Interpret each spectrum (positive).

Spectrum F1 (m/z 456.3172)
103.076  13 (C5H11O2+) | 115.076  4 | 117.055  9 (C5H9O3+) | 117.091  12 (C6H13O2+) | 131.071  100 (C6H11O3+) | 147.044  12 (C9H7O2+)
175.133  4 (C9H19O3+) | 189.113  4 (C9H17O4+) | 310.140  3
-> Ion C21H46NO9+, likely [M+NH4]+ of C21H42O9; structure open. Elutes at 423 s.
Ranked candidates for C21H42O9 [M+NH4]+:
- CC(O)COC(C)COC(C)COC(C)COC(C)COC(C)COC(C)C(=O)O (in silico) (0.16)
- CC(O)COC(C)COC(C)COC(C)COC(C)COC(C)COCCC(=O)O (0.06)
- none of these (0.78)

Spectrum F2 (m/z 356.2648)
79.055  22 (C6H7+) | 85.029  83 (C4H5O2+) | 87.044  31 (C4H7O2+) | 89.060  100 (C4H9O2+) | 91.054  27 (C7H7+) | 93.070  40 (C7H9+)
101.096  33 (C6H13O+) | 103.076  62 (C5H11O2+) | 107.086  34 (C8H11+) | 129.070  42 (C10H9+) | 135.117  100 (C10H15+) | 145.123  59 (C8H17O2+)
147.102  49 (C7H15O3+) | 153.128  37 (C10H17O+) | 232.119  36 | 279.160  19 | 292.212  19 (C14H30NO5+ (loss of C2H8O2)) | 324.197  43
-> Ion formula C16H38NO7+; adduct and structure open. This ion alone may not settle the call. Elutes at 444 s.

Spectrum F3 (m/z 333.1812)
106.065  4 (C7H8N+) | 124.076  2 | 148.076  44 (C9H10NO+) | 176.071  4 | 180.102  100 (C10H14NO2+) | 194.081  9 (C10H12NO3+)
208.097  34 (C11H14NO3+) | 231.150  2 | 273.160  12 (C16H21N2O2+ (loss of C2H4O2)) | 301.155  8 (C17H21N2O3+ (loss of CH4O)) | 333.183  3 (C18H25N2O4+ (precursor))
-> Ion C18H25N2O4+, likely [M+H]+ of C18H24N2O4; structure open. Elutes at 420 s.

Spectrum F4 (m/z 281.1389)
95.086  50 (C7H11+) | 119.086  67 (C9H11+) | 123.081  58 (C8H11O+) | 133.101  62 | 147.117  52 (C11H15+) | 161.096  60 (C11H13O+)
175.112  65 (C12H15O+) | 189.091  49 (C12H13O2+ (loss of C3H8O3)) | 189.128  55 (C13H17O+ (loss of C2H4O4)) | 203.107  100 (C13H15O2+ (loss of C2H6O3)) | 203.144  58 (C14H19O+ (loss of CH2O4)) | 207.102  58 (C12H15O3+ (loss of C3H6O2))
217.123  55 (C14H17O2+ (loss of CH2O2 + H2O)) | 221.117  78 (C13H17O3+ (loss of C2H4O2)) | 235.133  59 (C14H19O3+ (loss of CH2O2)) | 245.154  57 | 263.129  51 (C15H19O4+ (loss of H2O)) | 263.165  65
-> Ion formula C15H21O5+; adduct and structure open. Elutes at 419 s.

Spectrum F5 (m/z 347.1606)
81.070  3 | 95.086  3 | 107.086  3 | 119.086  3 | 213.103  3 | 226.074  14 (C13H10N2O2+•)
229.098  16 (C13H13N2O2+) | 240.089  6 | 241.098  74 (C14H13N2O2+) | 241.119  3 | 255.114  15 (C15H15N2O2+ (loss of C3H8O3)) | 283.108  100 (C16H15N2O3+ (loss of C2H8O2))
283.171  4 | 301.181  4 | 311.165  3 | 315.134  26 (C17H19N2O4+ (loss of CH4O)) | 329.139  3 | 329.176  8
-> Ion C18H23N2O5+, likely [M+H]+ of C18H22N2O5; structure open. Elutes at 415 s.

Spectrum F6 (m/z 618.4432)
81.070  29 (C6H9+) | 83.049  100 (C5H7O+) | 85.065  8 (C5H9O+) | 87.044  29 (C4H7O2+) | 89.060  14 (C4H9O2+) | 99.044  11 (C5H7O2+)
101.060  14 (C5H9O2+) | 109.065  12 (C7H9O+) | 115.076  15 (C6H11O2+) | 117.055  30 (C5H9O3+) | 117.091  29 (C6H13O2+) | 127.076  86 (C7H11O2+)
129.091  21 (C7H13O2+) | 141.091  29 (C8H13O2+) | 159.102  13 (C8H15O3+) | 175.133  8 (C9H19O3+) | 217.144  8 (C11H21O4+) | 601.416  9 (C29H61O12+ (loss of NH3))
-> Ion C29H64NO12+, likely [M+NH4]+ of C29H60O12; structure open. Elutes at 439 s.

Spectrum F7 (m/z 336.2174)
79.055  2 | 81.070  3 | 83.086  2 | 85.029  100 (C4H5O2+) | 91.054  5 (C7H7+) | 93.070  3
105.070  7 (C8H9+) | 113.060  5 (C6H9O2+) | 119.086  5 (C9H11+) | 133.065  3 | 133.101  3 | 144.102  3
147.117  26 (C11H15+) | 157.050  7 (C7H9O4+) | 175.112  8 (C12H15O+) | 193.123  2 | 277.144  14 (C16H21O4+ (loss of C3H9N)) | 336.218  51 (C19H30NO4+ (precursor))
-> Ion formula C19H30NO4+; adduct and structure open. Elutes at 415 s.

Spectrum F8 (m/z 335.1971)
83.086  7 (C6H11+) | 108.081  51 (C7H10N+) | 126.091  19 (C7H12NO+) | 136.076  8 (C8H10NO+) | 150.092  44 (C9H12NO+) | 178.087  29 (C10H12NO2+)
182.118  100 (C10H16NO2+) | 210.113  12 (C11H16NO3+) | 233.165  4 | 261.160  2 | 275.176  18 (C16H23N2O2+ (loss of C2H4O2)) | 285.160  2
303.171  15 (C17H23N2O3+ (loss of CH4O)) | 307.202  6 (C17H27N2O3+ (loss of CO)) | 335.197  8 (C18H27N2O4+ (precursor))
-> Ion formula C18H27N2O4+; adduct and structure open. Elutes at 430 s.

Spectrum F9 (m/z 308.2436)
79.054  3 | 81.070  17 (C6H9+) | 87.044  3 | 95.086  3 | 97.065  9 (C6H9O+) | 99.081  46 (C6H11O+)
101.096  10 (C6H13O+) | 115.076  39 (C6H11O2+) | 117.055  33 (C5H9O3+) | 117.091  19 (C6H13O2+) | 126.022  3 | 157.123  100 (C9H17O2+)
175.133  7 (C9H19O3+) | 215.164  4 (C12H23O3+ (loss of C3H11NO2)) | 276.161  3 | 290.180  4 | 290.214  2 | 291.217  40 (C15H31O5+ (loss of NH3))
-> Ion C15H34NO5+, likely [M+NH4]+ of C15H30O5; structure open. Elutes at 440 s.

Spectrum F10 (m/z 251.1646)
81.070  29 (C6H9+) | 93.070  12 (C7H9+) | 95.086  13 (C7H11+) | 107.049  16 (C7H7O+) | 107.086  21 (C8H11+) | 109.101  18 (C8H13+)
119.086  12 (C9H11+) | 121.101  12 (C9H13+) | 145.101  16 (C11H13+) | 159.117  16 (C12H15+ (loss of C3H8O3)) | 173.133  11 (C13H17+ (loss of C2H6O3)) | 177.092  13 (C11H13O2+ (loss of C4H10O))
177.128  100 (C12H17O+ (loss of C3H6O2)) | 187.148  18 (C14H19+ (loss of CH2O2 + H2O)) | 205.159  21 (C14H21O+ (loss of CH2O2)) | 215.144  17 (C15H19O+ (loss of 2 H2O)) | 233.154  64 (C15H21O2+ (loss of H2O)) | 251.165  80 (C15H23O3+ (precursor))
-> Ion C15H23O3+, likely [M+H]+ of C15H22O3; structure open. Elutes at 418 s.

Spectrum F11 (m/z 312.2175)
81.070  7 (C6H9+) | 85.029  100 (C4H5O2+) | 93.070  2 | 95.049  4 | 101.060  3 | 117.055  3
123.117  7 (C9H15+) | 133.101  3 | 144.102  2 | 151.112  5 (C10H15O+) | 220.170  3 | 248.129  3
253.144  13 (C14H21O4+ (loss of C3H9N)) | 277.146  3 | 280.155  7 | 312.221  35 (C17H30NO4+ (precursor))
-> CAR 10:2, C17H29NO4, [M+H]+; acylcarnitine by its class-specific fragments. Elutes at 435 s.

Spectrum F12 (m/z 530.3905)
87.044  7 (C4H7O2+) | 89.060  60 (C4H9O2+) | 101.060  5 (C5H9O2+) | 103.076  19 (C5H11O2+) | 115.076  5 (C6H11O2+) | 117.055  100 (C5H9O3+)
117.091  30 (C6H13O2+) | 131.071  28 (C6H11O3+) | 133.086  3 | 145.086  13 (C7H13O3+) | 147.102  25 (C7H15O3+) | 161.081  6 (C7H13O4+)
161.118  6 (C8H17O3+) | 175.098  3 | 175.133  11 (C9H19O3+) | 205.144  9 (C10H21O4+) | 233.176  4 | 263.186  2
-> Ion C25H56NO10+, likely [M+NH4]+ of C25H52O10; structure open. Elutes at 429 s.

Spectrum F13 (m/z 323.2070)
81.070  4 (C6H9+) | 83.086  3 | 89.060  33 (C4H9O2+) | 95.086  4 | 101.096  8 (C6H13O+) | 103.076  11 (C5H11O2+)
107.086  4 | 115.112  5 (C7H15O+) | 117.055  100 (C5H9O3+) | 121.101  3 | 133.086  15 | 145.122  5 (C8H17O2+)
159.138  3 | 161.081  4 (C7H13O4+) | 245.154  3 | 259.170  4 | 287.165  4 | 305.175  4
-> Ion C15H31O7+, likely [M+H]+ of C15H30O7; structure open. Elutes at 435 s.
Ranked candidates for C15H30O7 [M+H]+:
- CCCCOCCOCCOCCOCCOCC(=O)OC (0.47)
- CCCCOCCOCCOCCOCCOCCC(=O)O (0.03)
- none of these (0.50)

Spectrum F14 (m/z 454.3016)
97.065  3 | 103.076  12 (C5H11O2+) | 113.060  4 | 115.076  14 (C6H11O2+) | 117.091  5 (C6H13O2+) | 131.071  100 (C6H11O3+)
189.112  5 (C9H17O4+) | 247.154  2
-> Tentative composition C21H44NO9+. Elutes at 437 s.

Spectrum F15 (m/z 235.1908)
103.076  100 (C5H11O2+) | 105.070  25 (C8H9+) | 107.086  19 (C8H11+) | 115.112  57 (C7H15O+) | 119.086  32 (C9H11+) | 133.101  31
147.117  28 (C11H15+ (loss of CH12O4)) | 159.138  24 (C9H19O2+ (loss of C3H8O2)) | 161.096  27 | 161.133  27 | 175.076  22 | 175.112  35
175.148  24 | 189.091  19 | 189.128  37 | 217.087  19 | 217.123  31 | 217.159  33
-> Ion C12H27O4+, likely [M+H]+ of C12H26O4; structure open. Elutes at 416 s.

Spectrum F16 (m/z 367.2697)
81.070  11 (C6H9+) | 89.060  85 (C4H9O2+) | 93.070  11 (C7H9+) | 95.086  14 (C7H11+) | 101.060  27 (C5H9O2+) | 101.096  10 (C6H13O+)
103.076  22 (C5H11O2+) | 107.086  13 (C8H11+) | 115.112  15 (C7H15O+) | 117.055  100 (C5H9O3+) | 117.091  16 (C6H13O2+) | 119.086  12 (C9H11+)
121.101  10 (C9H13+) | 133.086  18 | 133.101  10 | 159.138  10 (C9H19O2+) | 177.112  14 (C8H17O4+) | 331.191  10
-> Ion C18H39O7+, likely [M+H]+ of C18H38O7; structure open. Elutes at 441 s.

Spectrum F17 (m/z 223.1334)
91.054  28 (C7H7+) | 93.070  29 (C7H9+) | 107.086  39 (C8H11+) | 117.055  39 (C5H9O3+) | 121.101  36 (C9H13+) | 131.086  100 (C10H11+ (loss of C3H8O3))
135.081  25 (C9H11O+ (loss of C4H8O2)) | 135.117  33 (C10H15+ (loss of C3H4O3)) | 145.101  73 (C11H13+ (loss of C2H6O3)) | 149.096  34 (C10H13O+ (loss of C3H6O2)) | 149.133  24 (C11H17+ (loss of C2H2O3)) | 159.117  26 (C12H15+ (loss of CH2O2 + H2O))
163.112  59 (C11H15O+ (loss of C2H4O2)) | 173.096  47 (C12H13O+ (loss of CH6O2)) | 177.128  44 (C12H17O+ (loss of CH2O2)) | 191.107  55 (C12H15O2+ (loss of CH4O)) | 205.123  52 (C13H17O2+ (loss of H2O)) | 223.132  53 (C13H19O3+ (precursor))
-> Ion formula C13H19O3+; adduct and structure open. Elutes at 432 s.

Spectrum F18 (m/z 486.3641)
87.044  8 (C4H7O2+) | 89.060  6 (C4H9O2+) | 101.060  10 (C5H9O2+) | 103.076  47 (C5H11O2+) | 115.076  11 (C6H11O2+) | 117.055  28 (C5H9O3+)
117.091  56 (C6H13O2+) | 131.071  100 (C6H11O3+) | 145.029  7 (C9H5O2+) | 145.086  17 (C7H13O3+) | 161.118  21 (C8H17O3+) | 175.097  6 (C8H15O4+)
175.133  20 (C9H19O3+) | 177.055  20 (C10H9O3+) | 219.159  9 (C11H23O4+) | 233.175  5 (C12H25O4+) | 310.140  3 | 469.342  5
-> Ion C23H52NO9+, likely [M+NH4]+ of C23H48O9; structure open. Elutes at 420 s.

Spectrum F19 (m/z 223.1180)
87.044  7 (C4H7O2+) | 89.060  6 (C4H9O2+) | 93.070  6 (C7H9+) | 107.086  8 (C8H11+) | 117.055  100 (C5H9O3+) | 121.101  7
131.086  8 | 135.117  7 | 145.101  13 | 149.096  9 | 149.133  5 | 159.117  5
163.112  15 | 173.096  5 | 177.127  9 | 191.107  15 | 205.086  10 | 205.122  10
-> Ion C9H19O6+, likely [M+H]+ of C9H18O6; structure open. Elutes at 428 s.
Ranked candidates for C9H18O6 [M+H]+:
- 2-[2-(2-hydroxyethoxy)ethoxy]ethyl 2-methoxyacetate, COCC(=O)OCCOCCOCCO (0.10)
- methyl 2-[2-[2-(2-hydroxyethoxy)ethoxy]ethoxy]acetate, COC(=O)COCCOCCOCCO (0.04)
- none of these (0.86)

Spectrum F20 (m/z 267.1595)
105.070  48 (C8H9+) | 107.086  50 (C8H11+) | 119.086  64 (C9H11+) | 133.101  57 | 147.117  62 (C11H15+) | 161.096  45 (C11H13O+)
161.133  60 (C12H17+) | 171.117  44 (C13H15+ (loss of C2H8O4)) | 175.112  56 (C12H15O+ (loss of C3H8O3)) | 189.128  90 (C13H17O+ (loss of C2H6O3)) | 203.144  66 (C14H19O+ (loss of CH2O2 + H2O)) | 207.138  59 (C13H19O2+ (loss of C2H4O2))
217.123  66 (C14H17O2+ (loss of CH6O2)) | 221.154  78 (C14H21O2+ (loss of CH2O2)) | 231.138  68 (C15H19O2+ (loss of 2 H2O)) | 235.133  49 (C14H19O3+ (loss of CH4O)) | 249.149  100 (C15H21O3+ (loss of H2O)) | 267.160  64 (C15H23O4+ (precursor))
-> Ion formula C15H23O4+; adduct and structure open. Elutes at 423 s.

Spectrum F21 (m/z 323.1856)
81.070  86 (C6H9+) | 93.070  68 (C7H9+) | 95.086  79 (C7H11+) | 105.070  55 (C8H9+) | 107.086  77 (C8H11+) | 109.065  65 (C7H9O+)
119.086  67 (C9H11+) | 121.101  53 (C9H13+) | 123.081  56 (C8H11O+) | 145.101  54 (C11H13+) | 157.101  56 (C12H13+) | 171.117  59 (C13H15+)
217.123  55 (C14H17O2+) | 245.154  72 (C16H21O2+ (loss of C2H6O3)) | 259.170  79 (C17H23O2+ (loss of CH2O2 + H2O)) | 287.165  81 (C18H23O3+ (loss of 2 H2O)) | 305.176  96 (C18H25O4+ (loss of H2O)) | 323.185  100 (C18H27O5+ (precursor))
-> Ion formula C18H27O5+; adduct and structure open. Elutes at 425 s.

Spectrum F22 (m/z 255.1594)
81.070  20 (C6H9+) | 93.070  18 (C7H9+) | 107.086  23 (C8H11+) | 119.086  17 (C9H11+) | 121.101  39 (C9H13+) | 131.086  27 (C10H11+)
135.117  29 (C10H15+) | 145.101  39 (C11H13+) | 149.096  41 (C10H13O+) | 149.133  16 (C11H17+) | 163.112  98 (C11H15O+ (loss of C3H8O3)) | 181.123  23 (C11H17O2+ (loss of C3H6O2))
191.107  100 (C12H15O2+ (loss of C2H8O2)) | 195.138  43 (C12H19O2+ (loss of C2H4O2)) | 205.123  18 (C13H17O2+ (loss of CH6O2)) | 219.139  17 (C14H19O2+ (loss of 2 H2O)) | 223.133  17 (C13H19O3+ (loss of CH4O)) | 237.149  15 (C14H21O3+ (loss of H2O))
-> Ion formula C14H23O4+; adduct and structure open. Elutes at 424 s.

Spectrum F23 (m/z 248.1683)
79.054  3 | 81.070  10 (C6H9+) | 83.086  6 (C6H11+) | 93.070  11 (C7H9+) | 95.086  12 (C7H11+) | 97.065  16 (C6H9O+)
107.086  15 (C8H11+) | 109.101  6 (C8H13+) | 111.081  6 (C7H11O+) | 111.117  7 (C8H15+) | 115.076  3 | 135.117  69 (C10H15+)
143.089  7 (C8H15S+) | 153.128  83 (C10H17O+ (loss of C2H9NOS)) | 171.138  21 (C10H19O2+ (loss of C2H7NS)) | 202.122  2 | 231.142  100 (C12H23O2S+ (loss of NH3)) | 248.168  6 (C12H26NO2S+ (precursor))
-> Ion formula C12H26NO2S+; adduct and structure open. Elutes at 426 s.

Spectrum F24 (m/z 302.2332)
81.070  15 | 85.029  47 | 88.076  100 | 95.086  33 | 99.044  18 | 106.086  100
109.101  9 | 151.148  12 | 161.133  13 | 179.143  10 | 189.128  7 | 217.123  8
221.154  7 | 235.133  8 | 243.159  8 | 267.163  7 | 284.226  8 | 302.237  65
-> Not annotated. Elutes at 436 s.

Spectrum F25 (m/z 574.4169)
75.044  54 (C3H7O2+) | 89.060  42 (C4H9O2+) | 97.065  19 (C6H9O+) | 99.081  25 (C6H11O+) | 101.060  12 (C5H9O2+) | 103.076  37 (C5H11O2+)
113.060  29 (C6H9O2+) | 115.076  72 (C6H11O2+) | 117.055  40 (C5H9O3+) | 117.091  52 (C6H13O2+) | 131.071  70 (C6H11O3+) | 133.086  100
147.102  16 (C7H15O3+) | 173.118  53 (C9H17O3+) | 175.133  15 (C9H19O3+) | 191.128  46 (C9H19O4+) | 249.170  23 (C12H25O5+) | 307.212  12 (C15H31O6+)
-> Ion C27H60NO11+, likely [M+NH4]+ of C27H56O11; structure open. Elutes at 426 s.

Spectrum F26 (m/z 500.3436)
81.070  4 | 83.086  4 (C6H11+) | 87.044  10 (C4H7O2+) | 89.060  14 (C4H9O2+) | 101.060  42 (C5H9O2+) | 103.039  9 (C4H7O3+)
103.076  5 (C5H11O2+) | 115.076  10 (C6H11O2+) | 117.055  100 (C5H9O3+) | 117.091  38 (C6H13O2+) | 129.091  5 (C7H13O2+) | 131.071  42 (C6H11O3+)
133.086  11 | 145.086  30 (C7H13O3+) | 155.107  15 (C9H15O2+) | 175.097  8 (C8H15O4+) | 175.133  11 (C9H19O3+) | 233.175  4 (C12H25O4+)
-> Ion C23H50NO10+, likely [M+NH4]+ of C23H46O10; structure open. Elutes at 442 s.

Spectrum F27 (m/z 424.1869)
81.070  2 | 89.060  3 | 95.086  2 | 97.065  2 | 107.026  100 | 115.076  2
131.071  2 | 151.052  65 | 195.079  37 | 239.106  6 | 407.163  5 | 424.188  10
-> Unknown. Elutes at 427 s.

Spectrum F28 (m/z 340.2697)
83.086  2 | 89.060  23 (C4H9O2+) | 101.096  9 (C6H13O+) | 103.076  8 (C5H11O2+) | 115.112  2 | 117.055  100 (C5H9O3+)
133.086  8 | 145.123  11 (C8H17O2+) | 161.081  8 (C7H13O4+) | 189.149  4 | 267.144  4 | 323.206  3
-> Ion C16H38NO6+, likely [M+NH4]+ of C16H34O6; structure open. Elutes at 434 s.

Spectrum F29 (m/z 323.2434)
81.070  5 (C6H9+) | 83.086  4 (C6H11+) | 89.060  34 (C4H9O2+) | 93.070  4 | 95.086  5 (C7H11+) | 101.096  9 (C6H13O+)
103.075  11 (C5H11O2+) | 107.086  4 (C8H11+) | 115.112  4 (C7H15O+) | 117.055  100 (C5H9O3+) | 119.086  4 | 121.101  4
133.086  14 | 145.122  6 (C8H17O2+) | 159.138  4 | 161.081  4 (C7H13O4+) | 259.170  5 | 305.175  5
-> Ion C16H35O6+, likely [M+H]+ of C16H34O6; structure open. Elutes at 435 s.
Ranked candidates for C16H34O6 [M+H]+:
- CCCCCOCCOCCOCCOCCOCCOC (0.18)
- none of these (0.82)

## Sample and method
Source given for the study: environmental samples
Mass spectrometer: Q Exactive
Study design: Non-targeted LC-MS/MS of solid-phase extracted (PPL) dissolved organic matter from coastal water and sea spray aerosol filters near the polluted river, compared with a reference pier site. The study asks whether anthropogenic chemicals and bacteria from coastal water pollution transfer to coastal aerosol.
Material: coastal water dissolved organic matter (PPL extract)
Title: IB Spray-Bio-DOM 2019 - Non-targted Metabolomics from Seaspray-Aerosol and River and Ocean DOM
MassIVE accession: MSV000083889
